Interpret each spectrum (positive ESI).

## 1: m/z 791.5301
107.0857	68	C8H11+
109.0649	24	C7H9O+
109.1013	44	C8H13+
119.0857	27
121.1013	46	C9H13+
123.0805	28
123.1169	44	C9H15+
125.0962	52	C8H13O+
133.1013	38	C10H13+
135.1169	25	C10H15+
137.0963	48	C9H13O+
139.1119	30	C9H15O+
147.1170	48	C11H15+
149.1327	92	C11H17+
161.1327	32	C12H17+
163.1483	23	C12H19+
165.1276	23	C11H17O+
175.1484	27	C13H19+
177.1640	32	C13H21+
179.1069	23	C11H15O2+
181.1225	100	C11H17O2+
187.1483	56	C14H19+
189.1640	73	C14H21+
205.1590	45	C14H21O+
207.1746	77	C14H23O+
223.1696	25	C14H23O2+
225.1852	40	C14H25O2+
411.3262	23	C28H43O2+
ID: Tentative: oligomycin A (C45H74O11, [M+H]+), CCC1C=CC=CCC(C)C(O)C(C)(O)C(=O)C(C)C(O)C(C)C(=O)C(C)C(O)C(C)C=CC(=O)OC2C(C)C(CC1)OC1(CCC(C)C(CC(C)O)O1)C2C, or a close isomer. Retention time: 8.3 min.

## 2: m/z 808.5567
107.0857	51	C8H11+
109.0650	23	C7H9O+
109.1013	40	C8H13+
121.1013	45	C9H13+
123.0806	27
123.1169	45	C9H15+
125.0962	44	C8H13O+
133.1013	26	C10H13+
137.0963	39	C9H13O+
147.1170	44	C11H15+
149.1327	88	C11H17+
161.1327	22	C12H17+
163.1482	22	C12H19+
167.1433	24	C11H19O+
177.1641	33	C13H21+
179.1066	23	C11H15O2+
181.1225	100	C11H17O2+
187.1484	47	C14H19+
189.1640	74	C14H21+
205.1591	56	C14H21O+
207.1746	98	C14H23O+
223.1696	45	C14H23O2+
225.1852	91	C14H25O2+
313.2530	28	C22H33O+
329.2479	30	C22H33O2+
411.3266	30	C28H43O2+
429.3370	40	C28H45O3+
447.3477	26	C28H47O4+
ID: [M+NH4]+ of C45H74O11: oligomycin A, CCC1C=CC=CCC(C)C(O)C(C)(O)C(=O)C(C)C(O)C(C)C(=O)C(C)C(O)C(C)C=CC(=O)OC2C(C)C(CC1)OC1(CCC(C)C(CC(C)O)O1)C2C, or an isomer much like it. Retention time: 8.4 min.
Candidates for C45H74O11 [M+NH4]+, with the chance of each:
- oligomycin A, CCC1C=CC=CCC(C)C(O)C(C)(O)C(=O)C(C)C(O)C(C)C(=O)C(C)C(O)C(C)C=CC(=O)OC2C(C)C(CC1)OC1(CCC(C)C(CC(C)O)O1)C2C 0.10
- not listed 0.90

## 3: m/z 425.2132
121.0625	13	C6H10NaO+
123.0418	100	C5H8NaO2+
137.0576	48	C6H10NaO2+
163.0733	7	C8H12NaO2+
177.0889	25	C9H14NaO2+
179.0681	15	C8H12NaO3+
179.1050	14	C9H16NaO2+
181.0837	35	C8H14NaO3+
193.0837	20	C9H14NaO3+
195.0994	19	C9H16NaO3+
197.0784	11	C8H14NaO4+
209.0786	21	C9H14NaO4+
221.1149	8	C11H18NaO3+
223.0945	17	C10H16NaO4+
235.1313	11	C12H20NaO3+
237.1102	46	C11H18NaO4+
251.1252	8	C12H20NaO4+
253.1049	13	C11H18NaO5+
277.1413	8	C14H22NaO4+
293.1363	12	C14H22NaO5+
295.1156	9	C13H20NaO6+
295.1524	42	C14H24NaO5+
307.1521	7	C15H24NaO5+
343.1320	11
351.1786	11	C17H28NaO6+
357.1515	8	C15H26NaO8+
365.1932	7	C18H30NaO6+
425.2148	83	C20H34NaO8+ (precursor)
ID: Ion C20H34NaO8+, likely [M+Na]+ of C20H34O8; structure open. Retention time: 10.7 min.

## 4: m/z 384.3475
100.0757	6	C5H10NO+
107.0856	5	C8H11+
109.1013	14	C8H13+
111.0806	6	C7H11O+
111.1170	12	C8H15+
114.0915	9	C6H12NO+
121.1013	10	C9H13+
123.0418	16
123.1170	10	C9H15+
125.0963	5	C8H13O+
125.1325	5	C9H17+
128.1072	7	C7H14NO+
135.1170	16	C10H15+
137.0575	15
142.1228	6	C8H16NO+
149.1327	14	C11H17+
163.1484	9	C12H19+
170.1543	5	C10H20NO+
177.1642	6	C13H21+
183.0630	6
197.0787	6
255.1207	24
303.3050	37	C22H39+
304.3088	5
321.3156	45	C22H41O+
322.3187	7
338.3421	100	C22H44NO+
339.3456	14
ID: Ion C23H46NO3+, likely [M+H]+ of C23H45NO3; structure open. Retention time: 8.5 min.

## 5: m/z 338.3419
100.0759	17
107.0858	16
109.1014	40	C8H13+
111.0807	20
111.1170	38	C8H15+
114.0915	24	C6H12NO+
121.1014	28	C9H13+
123.1170	29	C9H15+
125.0963	18
125.1327	15	C9H17+
128.1071	19	C7H14NO+
135.1170	48	C10H15+
137.1325	10	C10H17+
139.1121	13	C9H15O+
142.1229	14	C8H16NO+
149.1328	34	C11H17+
151.1483	11	C11H19+
153.1276	9	C10H17O+
163.1483	25	C12H19+
177.1641	16	C13H21+
184.1698	10	C11H22NO+
191.1800	11
226.2167	9	C14H28NO+
233.2265	10
303.3051	72	C22H39+
321.3156	69	C22H41O+
322.3194	8
338.3421	100	C22H44NO+ (precursor)
ID: Lipid FA 22:1 amide (C22H43NO, [M+H]+), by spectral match. Retention time: 8.9 min.

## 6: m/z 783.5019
113.0599	1	C6H9O2+
123.0417	2	C5H8NaO2+
123.0804	2
137.0576	1	C6H10NaO2+
181.0842	1	C8H14NaO3+
251.1264	1	C12H20NaO4+
265.1054	1	C12H18NaO5+
271.1672	2	C16H24NaO2+
351.1786	1	C17H28NaO6+
385.2355	1	C22H34NaO4+
455.3141	6	C27H44NaO4+
456.3171	1
513.2826	1	C28H42NaO7+
541.3869	1	C32H54NaO5+
569.3814	2	C33H54NaO6+
571.3619	1
583.3606	1	C33H52NaO7+
599.3561	13
599.4034	1
600.3612	2
655.4561	1
669.4343	2
670.4377	1
697.4305	5
698.4324	1
765.4911	1	C44H70NaO9+
775.5632	1
783.5027	100	C44H72NaO10+ (precursor)
ID: Ion C44H72NaO10+, likely [M+Na]+ of C44H72O10; structure open. Retention time: 8.4 min.
Candidates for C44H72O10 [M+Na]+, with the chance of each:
- Rutamycin B, CCC1C=CC=CCC(C)C(O)C(C)C(=O)C(C)C(O)C(C)C(=O)C(C)C(O)C(C)C=CC(=O)OC2CC3(CCC(C)C(CC(C)O)O3)OC(CC1)C2C 0.42
- CCC1C=CC=CCC(C)C(O)C(C)(O)C(=O)C(C)C(O)C(C)C(=O)C(C)CC(C)C=CC(=O)OC2CC3(CCC(C)C(CC(C)O)O3)OC(CC1)C2C (in silico) 0.03
- not listed 0.55

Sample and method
Sample origin: Streptomyces sp.
Instrument: Q Exactive
Medium: ISP-2 agar
Method: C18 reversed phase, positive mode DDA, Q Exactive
Material: culture extract
Extract: methanol
Time: 14 days
Dataset: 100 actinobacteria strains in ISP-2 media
